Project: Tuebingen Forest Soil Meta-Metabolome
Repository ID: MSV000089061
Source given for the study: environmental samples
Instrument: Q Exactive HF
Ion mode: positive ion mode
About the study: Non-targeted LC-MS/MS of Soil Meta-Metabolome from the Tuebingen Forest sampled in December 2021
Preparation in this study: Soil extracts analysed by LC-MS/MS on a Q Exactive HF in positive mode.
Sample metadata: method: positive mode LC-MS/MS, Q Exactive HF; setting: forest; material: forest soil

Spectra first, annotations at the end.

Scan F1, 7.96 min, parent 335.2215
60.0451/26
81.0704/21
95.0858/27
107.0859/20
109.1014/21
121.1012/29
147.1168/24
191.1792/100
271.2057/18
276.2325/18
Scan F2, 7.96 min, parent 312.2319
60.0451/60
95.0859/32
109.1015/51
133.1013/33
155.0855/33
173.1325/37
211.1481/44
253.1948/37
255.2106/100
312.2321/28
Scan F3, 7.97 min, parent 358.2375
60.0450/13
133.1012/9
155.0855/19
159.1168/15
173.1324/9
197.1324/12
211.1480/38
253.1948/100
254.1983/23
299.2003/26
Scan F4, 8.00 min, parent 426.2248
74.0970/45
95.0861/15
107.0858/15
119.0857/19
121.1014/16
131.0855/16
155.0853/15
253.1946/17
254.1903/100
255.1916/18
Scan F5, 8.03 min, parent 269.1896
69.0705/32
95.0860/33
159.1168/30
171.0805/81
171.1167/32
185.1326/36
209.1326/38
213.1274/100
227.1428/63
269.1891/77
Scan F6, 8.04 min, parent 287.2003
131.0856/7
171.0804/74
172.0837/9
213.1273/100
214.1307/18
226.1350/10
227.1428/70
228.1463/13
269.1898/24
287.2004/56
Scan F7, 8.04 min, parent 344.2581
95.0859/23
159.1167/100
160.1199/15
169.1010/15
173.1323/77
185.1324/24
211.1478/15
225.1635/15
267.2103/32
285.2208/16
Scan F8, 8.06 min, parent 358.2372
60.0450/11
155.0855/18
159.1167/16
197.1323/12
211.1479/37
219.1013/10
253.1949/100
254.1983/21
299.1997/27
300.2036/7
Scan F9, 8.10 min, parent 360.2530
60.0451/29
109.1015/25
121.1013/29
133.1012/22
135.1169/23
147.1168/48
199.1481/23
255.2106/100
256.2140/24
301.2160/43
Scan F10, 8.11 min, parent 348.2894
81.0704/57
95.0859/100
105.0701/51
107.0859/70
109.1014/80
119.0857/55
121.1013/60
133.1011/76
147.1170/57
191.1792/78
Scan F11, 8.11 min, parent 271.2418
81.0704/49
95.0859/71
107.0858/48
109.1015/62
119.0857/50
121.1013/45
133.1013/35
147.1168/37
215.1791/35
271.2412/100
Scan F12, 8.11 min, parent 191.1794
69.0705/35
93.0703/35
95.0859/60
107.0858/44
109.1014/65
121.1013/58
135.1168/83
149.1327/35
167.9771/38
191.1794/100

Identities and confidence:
F1 (335.2215): Ion C20H31O4+, likely [M+H]+ of C20H30O4; structure open. (p = 0.80).
Annotated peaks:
81.0704 C6H9+
95.0858 C7H11+
107.0859 C8H11+
109.1014 C8H13+
191.1792 C14H23+
271.2057 C19H27O+ (loss of CH2O2 + H2O)
F2 (312.2319): The ion is C21H30NO+. (p = 0.94).
Annotated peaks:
60.0451 C2H6NO+
95.0859 C7H11+
109.1015 C8H13+
155.0855 C12H11+
211.1481 C16H19+
253.1948 C19H25+ (loss of C2H5NO)
255.2106 C19H27+ (loss of C2H3NO)
312.2321 precursor
F3 (358.2375): Ion C22H32NO3+, likely [M+H]+ of C22H31NO3; structure open. Class: Prenol lipids. (p = 0.88).
Possible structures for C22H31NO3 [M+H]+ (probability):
CC(=O)NC1CC2C(C)(C(=O)O)CCCC2(C)c2ccc(C(C)C)cc21 (in silico), p=12%
not listed, p=88%
Annotated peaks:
60.0450 C2H6NO+
155.0855 C12H11+
197.1324 C15H17+
211.1480 C16H19+
253.1948 C19H25+
299.2003 C20H27O2+ (loss of C2H5NO)
F4 (426.2248): The ion is C23H33NNaO5+. This ion alone may not settle the call.
Annotated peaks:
74.0970 C4H12N+
95.0861 C7H11+
107.0858 C8H11+
119.0857 C9H11+
155.0853 C12H11+
253.1946 C19H25+
254.1903 C18H24N+
F5 (269.1896): The ion is C19H25O+. Co-elutes with F6, which gives this ion as a fragment: possibly formed in the source.
Annotated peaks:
69.0705 C5H9+
95.0860 C7H11+
171.0805 C12H11O+ (loss of C7H14)
185.1326 C14H17+ (loss of C5H8O)
209.1326 C16H17+ (loss of C3H8O)
213.1274 C15H17O+ (loss of C4H8)
227.1428 C16H19O+ (loss of C3H6)
269.1891 precursor
F6 (287.2003): Ion C19H27O2+, likely [M+H]+ of C19H26O2; structure open.
Possible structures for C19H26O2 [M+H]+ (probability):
1,12-dihydroxy-20-norabieta-5(10),8,11,13-tetraene, CC(C)c1cc2c(cc1O)C1=C(CC2)C(C)(C)CCC1O, p=6%
COc1cc2c(cc1C(C)C)C=C1C(C)(O)CCCC12C, p=5%
not listed, p=89%
Annotated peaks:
171.0804 C12H11O+
213.1273 C15H17O+ (loss of C4H10O)
227.1428 C16H19O+ (loss of C3H8O)
269.1898 C19H25O+ (loss of H2O)
287.2004 precursor
F7 (344.2581): Ion C22H34NO2+, likely [M+H]+ of C22H33NO2; structure open. Class: Prenol lipids.
Annotated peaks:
95.0859 C7H11+
169.1010 C13H13+
185.1324 C14H17+
211.1478 C16H19+
225.1635 C17H21+
267.2103 C20H27+ (loss of C2H7NO2)
285.2208 C20H29O+ (loss of C2H5NO)
F8 (358.2372): Ion C22H32NO3+, likely [M+H]+ of C22H31NO3; structure open. Class: Prenol lipids.
Possible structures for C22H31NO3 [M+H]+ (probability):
CC(=O)NC1CC2C(C)(C(=O)O)CCCC2(C)c2ccc(C(C)C)cc21 (in silico), p=12%
not listed, p=88%
Annotated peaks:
60.0450 C2H6NO+
155.0855 C12H11+
197.1323 C15H17+
211.1479 C16H19+
219.1013 C13H15O3+
253.1949 C19H25+
F9 (360.2530): Ion C22H34NO3+, likely [M+H]+ of C22H33NO3; structure open. Class: Prenol lipids.
Annotated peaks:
60.0451 C2H6NO+
109.1015 C8H13+
199.1481 C15H19+
255.2106 C19H27+
301.2160 C20H29O2+ (loss of C2H5NO)
F10 (348.2894): The ion is C22H38NO2+.
Annotated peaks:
81.0704 C6H9+
95.0859 C7H11+
105.0701 C8H9+
107.0859 C8H11+
109.1014 C8H13+
119.0857 C9H11+
191.1792 C14H23+
F11 (271.2418): The ion is C20H31+.
Annotated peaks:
81.0704 C6H9+
95.0859 C7H11+
107.0858 C8H11+
109.1015 C8H13+
119.0857 C9H11+
215.1791 C16H23+ (loss of C4H8)
271.2412 precursor
F12 (191.1794): The ion is C14H23+. (p = 1.00).
Annotated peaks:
69.0705 C5H9+
93.0703 C7H9+ (loss of C7H14)
95.0859 C7H11+ (loss of C7H12)
107.0858 C8H11+ (loss of C6H12)
109.1014 C8H13+ (loss of C6H10)
149.1327 C11H17+ (loss of C3H6)
191.1794 precursor
